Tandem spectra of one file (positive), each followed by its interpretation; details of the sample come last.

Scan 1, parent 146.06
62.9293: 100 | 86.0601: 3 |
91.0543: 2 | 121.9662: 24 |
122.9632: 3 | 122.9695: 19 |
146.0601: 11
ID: Unassigned. RT 738 s.

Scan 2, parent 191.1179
78.0464: 2 | 91.0543: 6 (C7H7+) |
103.0543: 3 | 104.0621: 3 |
115.0543: 10 (C9H7+) | 117.0573: 3 |
117.0698: 3 (C9H9+) | 118.0651: 2 |
130.0652: 55 (C9H8N+ indolylmethyl (quinolinium)) | 131.0730: 61 (C9H9N+•) |
142.0653: 3 (C10H8N+) | 143.0731: 30 (C10H9N+•) |
144.0808: 4 (C10H10N+) | 159.0680: 49 (C10H9NO+•) |
174.0915: 100 (C11H12NO+)
ID: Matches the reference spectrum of 5-methoxytryptamine. Formula C11H14N2O, ion [M+H]+, structure COc1ccc2[nH]cc(CCN)c2c1. Class: Organoheterocyclic compounds > Indoles and derivatives. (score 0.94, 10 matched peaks). RT 757 s.

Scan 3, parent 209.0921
53.0390: 9 | 65.0388: 12 (C5H5+) |
71.0128: 4 (C3H3O2+) | 74.0237: 30 (C2H4NO2+) |
88.0393: 2 | 91.0543: 43 (C7H7+) |
92.0495: 20 (C6H6N+ (piece *c1ccccc1N)) | 94.0652: 100 (C6H8N+ (piece *c1ccccc1N)) |
99.0077: 12 (C4H3O3+) | 104.0495: 11 (C7H6N+) |
117.0573: 10 | 118.0651: 51 (C8H8N+) |
120.0445: 44 (C7H6NO+ (piece *C(=O)c1ccccc1N)) | 128.0495: 3 (C9H6N+) |
132.0445: 21 (C8H6NO+) | 136.0758: 23 (C8H10NO+ (piece *CC(=O)c1ccccc1N)) |
146.0601: 60 (C9H8NO+) | 150.0551: 9 (C8H8NO2+) |
163.0867: 2 (C9H11N2O+) | 164.0710: 2 |
174.0550: 13 (C10H8NO2+) | 192.0656: 12 (C10H10NO3+)
ID: Putatively Kynurenine (C10H12N2O3, [M+H]+): Nc1ccccc1C(=O)CC(N)C(=O)O. Belongs to Organic oxygen compounds > Organooxygen compounds. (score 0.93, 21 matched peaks). RT 747 s.

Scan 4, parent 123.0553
53.0390: 10 (C4H5+) | 56.9651: 27 |
69.0335: 3 | 78.0338: 2 (C5H4N+) |
79.0179: 3 | 80.0495: 91 (C5H6N+) |
81.0698: 3 | 88.0231: 2 |
96.0444: 30 (C5H6NO+) | 123.0553: 100 (precursor)
ID: C6H6N2O, seen as [M+H]+. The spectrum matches Nicotinamide, NC(=O)c1cccnc1 (MSI level 2). Compound class: Organoheterocyclic compounds > Pyridines and derivatives. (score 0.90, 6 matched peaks). RT 756 s.

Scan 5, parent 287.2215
53.0026: 12 | 55.0546: 17 (C4H7+) |
57.0702: 3 | 69.0700: 100 (C5H9+) |
83.0855: 3 (C6H11+) | 111.1169: 55 (C8H15+)
ID: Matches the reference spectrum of 2,2,4-Trimethyl-1,3-pentadienol diisobutyrate. Formula C16H30O4, ion [M+H]+, structure CC(C)C(=O)OCC(C)(C)C(OC(=O)C(C)C)C(C)C. Belongs to Carboxylic acids and derivatives. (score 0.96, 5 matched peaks). RT 751 s.

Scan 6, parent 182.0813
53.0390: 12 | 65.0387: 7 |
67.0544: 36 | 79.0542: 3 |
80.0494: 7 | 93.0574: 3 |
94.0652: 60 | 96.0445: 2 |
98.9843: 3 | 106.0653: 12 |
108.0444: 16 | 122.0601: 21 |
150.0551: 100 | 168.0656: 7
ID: Unassigned. RT 742 s.

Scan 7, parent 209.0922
53.0390: 11 | 65.0388: 9 (C5H5+) |
71.0128: 3 (C3H3O2+) | 74.0237: 24 (C2H4NO2+) |
88.0393: 3 (C3H6NO2+) | 91.0543: 46 (C7H7+) |
92.0495: 21 (C6H6N+ (piece *c1ccccc1N)) | 94.0652: 100 (C6H8N+ (piece *c1ccccc1N)) |
95.0492: 3 (C6H7O+) | 99.0077: 12 (C4H3O3+) |
104.0495: 11 (C7H6N+) | 117.0574: 8 |
118.0652: 50 (C8H8N+) | 120.0445: 42 (C7H6NO+ (piece *C(=O)c1ccccc1N)) |
128.0497: 4 (C9H6N+) | 132.0445: 20 (C8H6NO+) |
136.0758: 21 (C8H10NO+ (piece *CC(=O)c1ccccc1N)) | 146.0601: 57 (C9H8NO+) |
150.0551: 12 (C8H8NO2+) | 163.0870: 3 (C9H11N2O+) |
164.0710: 2 (C9H10NO2+) | 174.0552: 11 (C10H8NO2+) |
192.0656: 10 (C10H10NO3+)
ID: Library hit: Kynurenine; C10H12N2O3; [M+H]+; Nc1ccccc1C(=O)CC(N)C(=O)O. (Organooxygen compounds). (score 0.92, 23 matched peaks). RT 759 s.

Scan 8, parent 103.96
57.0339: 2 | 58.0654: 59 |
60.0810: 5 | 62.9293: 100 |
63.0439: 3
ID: Not annotated. RT 753 s.

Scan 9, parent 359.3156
53.0026: 15 | 55.0547: 20 (C4H7+) |
57.0338: 9 (C3H5O+) | 57.0703: 100 (C4H9+) |
59.9905: 7 | 67.0544: 35 (C5H7+) |
69.0700: 18 (C5H9+) | 71.0857: 58 (C5H11+) |
79.0543: 3 | 81.0700: 39 (C6H9+) |
83.0856: 18 (C6H11+) | 85.1013: 35 (C6H13+) |
88.0217: 7 | 93.0700: 2 |
95.0856: 34 (C7H11+) | 97.1013: 15 (C7H13+) |
109.1014: 13 (C8H13+) | 111.1171: 3 (C8H15+) |
116.0531: 7 | 123.1170: 6 (C9H15+)
ID: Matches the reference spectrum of MG 18:0: C21H42O4, ion [M+H]+. Branching and the place of the chain on the backbone are not determined. Compound class: monoacylglycerol. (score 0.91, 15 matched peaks). RT 749 s.

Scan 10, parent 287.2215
53.0026: 10 | 55.0546: 18 (C4H7+) |
57.0702: 3 | 67.0543: 2 |
69.0700: 100 (C5H9+) | 71.0492: 2 (C4H7O+ (piece *C(=O)C(C)C)) |
83.0855: 4 (C6H11+) | 111.1168: 52 (C8H15+)
ID: 2,2,4-Trimethyl-1,3-pentadienol diisobutyrate, C16H30O4, [M+H]+, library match (level 2). SMILES CC(C)C(=O)OCC(C)(C)C(OC(=O)C(C)C)C(C)C. Compound class: Organic acids and derivatives > Carboxylic acids and derivatives. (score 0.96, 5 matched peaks). RT 739 s.

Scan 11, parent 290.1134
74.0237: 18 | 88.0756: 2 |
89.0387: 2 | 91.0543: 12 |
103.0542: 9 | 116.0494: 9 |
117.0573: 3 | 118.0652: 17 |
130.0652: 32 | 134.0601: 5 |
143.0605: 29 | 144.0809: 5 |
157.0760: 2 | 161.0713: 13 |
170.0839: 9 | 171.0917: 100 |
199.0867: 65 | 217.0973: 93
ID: No annotation. RT 751 s.

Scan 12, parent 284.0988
55.0294: 3 | 109.0509: 2 (C4H5N4+) |
110.0350: 13 (C4H4N3O+) | 128.0455: 9 (C4H6N3O2+) |
135.0301: 6 (C5H3N4O+) | 136.0619: 5 |
152.0567: 100 (C5H6N5O+ protonated guanine) | 153.0408: 44 (C5H5N4O2+)
ID: Guanosine, C10H13N5O5, [M+H]+, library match (level 2). SMILES Nc1nc2c(ncn2C2OC(CO)C(O)C2O)c(=O)[nH]1. Belongs to Purine nucleosides. RT 737 s.

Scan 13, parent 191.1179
91.0543: 5 (C7H7+) | 103.0542: 2 |
115.0543: 11 (C9H7+) | 117.0573: 4 |
117.0699: 3 (C9H9+) | 130.0652: 51 (C9H8N+ indolylmethyl (quinolinium)) |
131.0730: 56 (C9H9N+•) | 132.0571: 2 |
142.0653: 2 (C10H8N+) | 143.0731: 27 (C10H9N+•) |
144.0809: 3 (C10H10N+) | 158.0603: 3 |
159.0680: 47 (C10H9NO+•) | 174.0915: 100 (C11H12NO+)
ID: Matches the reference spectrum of 5-methoxytryptamine. Formula C11H14N2O, ion [M+H]+, structure c1(OC)ccc2[nH]cc(CCN)c2c1. Class: Organoheterocyclic compounds > Indoles and derivatives. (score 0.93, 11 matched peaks). RT 745 s.

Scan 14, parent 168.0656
53.0390: 12 (C4H5+) | 65.0388: 8 (C5H5+) |
67.0544: 32 (C5H7+) | 79.0543: 5 (C6H7+) |
80.0495: 5 | 81.0335: 2 (C5H5O+) |
93.0575: 3 | 94.0652: 61 (C6H8N+) |
96.0444: 33 | 98.9843: 3 |
106.0652: 13 (C7H8N+) | 108.0445: 4 |
112.0394: 3 | 122.0601: 20 (C7H8NO+) |
124.0395: 11 | 150.0187: 5 |
150.0551: 100 (C8H8NO2+) | 168.0657: 13 (precursor)
ID: Level 2: Pyridoxal | C8H9NO3 | [M+H]+ | Cc1ncc(CO)c(C=O)c1O. (Pyridines and derivatives). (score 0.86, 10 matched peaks). RT 761 s.

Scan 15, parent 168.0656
53.0390: 13 (C4H5+) | 65.0388: 9 (C5H5+) |
67.0544: 35 (C5H7+) | 79.0543: 5 (C6H7+) |
80.0495: 6 | 93.0573: 3 |
94.0652: 62 (C6H8N+) | 96.0444: 47 |
98.9842: 6 | 106.0652: 11 (C7H8N+) |
108.0445: 6 | 112.0394: 4 |
122.0602: 23 (C7H8NO+) | 124.0394: 17 |
126.0549: 2 | 140.0344: 2 |
150.0188: 10 | 150.0551: 100 (C8H8NO2+) |
168.0657: 12 (precursor)
ID: [M+H]+ of C8H9NO3. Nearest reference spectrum Pyridoxal, Oc1c(C)ncc(CO)c1C=O; the fit is partial, so an isomer is as likely. Belongs to Organoheterocyclic compounds / Pyridines and derivatives. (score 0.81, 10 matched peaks). RT 736 s.

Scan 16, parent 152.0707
57.9351: 6 | 65.0388: 36 (C5H5+) |
67.0544: 2 (C5H7+) | 82.0652: 5 (C5H8N+) |
92.0495: 13 (C6H6N+) | 93.0336: 2 (C6H5O+) |
97.0097: 4 | 109.0524: 2 |
110.0601: 100 (C6H8NO+) | 111.0441: 23 (C6H7O2+) |
115.9642: 12 | 116.9719: 6 |
133.9747: 7 | 152.0707: 37 (precursor)
ID: Level 2: 2-Acetamidophenol | C8H9NO2 | [M+H]+ | CC(=O)Nc1ccccc1O The spectrum does not separate it from 3-Acetamidophenol (CC(=O)Nc1cccc(O)c1). (Benzene and substituted derivatives). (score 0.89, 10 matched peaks). RT 756 s.

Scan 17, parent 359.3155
53.0026: 15 | 55.0546: 21 (C4H7+) |
57.0338: 9 (C3H5O+) | 57.0702: 100 (C4H9+) |
59.9905: 6 | 67.0544: 42 (C5H7+) |
69.0700: 15 (C5H9+) | 71.0856: 64 (C5H11+) |
75.0441: 2 (C3H7O2+) | 79.0542: 2 |
81.0699: 40 (C6H9+) | 83.0855: 16 (C6H11+) |
85.1012: 32 (C6H13+) | 88.0215: 5 |
95.0856: 42 (C7H11+) | 97.1012: 13 (C7H13+) |
109.1012: 19 (C8H13+) | 111.1170: 3 (C8H15+) |
116.0530: 2 | 123.1169: 7 (C9H15+)
ID: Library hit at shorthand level: MG 18:0 | C21H42O4 | [M+H]+. (monoacylglycerol). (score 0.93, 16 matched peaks). RT 738 s.

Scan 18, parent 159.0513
55.0294: 4 (C2H3N2+) | 61.0399: 100 |
73.0397: 40 (C2H5N2O+) | 88.0506: 4 |
99.0189: 42 (C3H3N2O2+) | 116.0455: 15 (C3H6N3O2+)
ID: C4H6N4O3, seen as [M+H]+. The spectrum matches Allantoin, N=C(O)NC1N=C(O)N=C1O (MSI level 2). Alternative with the same formula: allantonin (NC(=O)Nc1[nH]c(=O)[nH]c1O). Compound class: Organoheterocyclic compounds > Azoles. RT 747 s.

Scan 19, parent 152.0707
57.9351: 5 | 65.0388: 38 (C5H5+) |
82.0652: 4 (C5H8N+) | 92.0496: 10 (C6H6N+) |
93.0336: 2 (C6H5O+) | 93.0574: 2 |
97.0096: 2 | 109.0523: 3 |
110.0602: 100 (C6H8NO+) | 111.0442: 22 (C6H7O2+) |
115.9642: 11 | 116.9720: 6 |
133.9747: 10 | 134.0602: 2 (C8H8NO+) |
152.0708: 38 (precursor)
ID: Putatively 2-Acetamidophenol (C8H9NO2, [M+H]+): Oc1ccccc1NC(C)=O The spectrum does not separate it from 3-Acetamidophenol (CC(=O)Nc1cccc(O)c1). Belongs to Benzenoids > Benzene and substituted derivatives. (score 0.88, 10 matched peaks). RT 744 s.

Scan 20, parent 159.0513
55.0295: 3 (C2H3N2+) | 61.0399: 100 |
62.9292: 5 | 68.0132: 2 |
73.0397: 33 (C2H5N2O+) | 99.0189: 39 (C3H3N2O2+) |
116.0456: 15 (C3H6N3O2+)
ID: Putatively Allantoin (C4H6N4O3, [M+H]+): N=C(O)NC1N=C(O)N=C1O The isomer allantonin (NC(=O)Nc1[nH]c(=O)[nH]c1O) fits about as well. (Organoheterocyclic compounds / Azoles). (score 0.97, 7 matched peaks). RT 759 s.

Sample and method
Mass spectrometer: Q Exactive
Sample metadata: material: metabolite standard mixture 2 (amino acids, organic acids, sugars, lactones, carnitine, choline); method: MS/MS fragmentation, positive mode; run type: standard
Title: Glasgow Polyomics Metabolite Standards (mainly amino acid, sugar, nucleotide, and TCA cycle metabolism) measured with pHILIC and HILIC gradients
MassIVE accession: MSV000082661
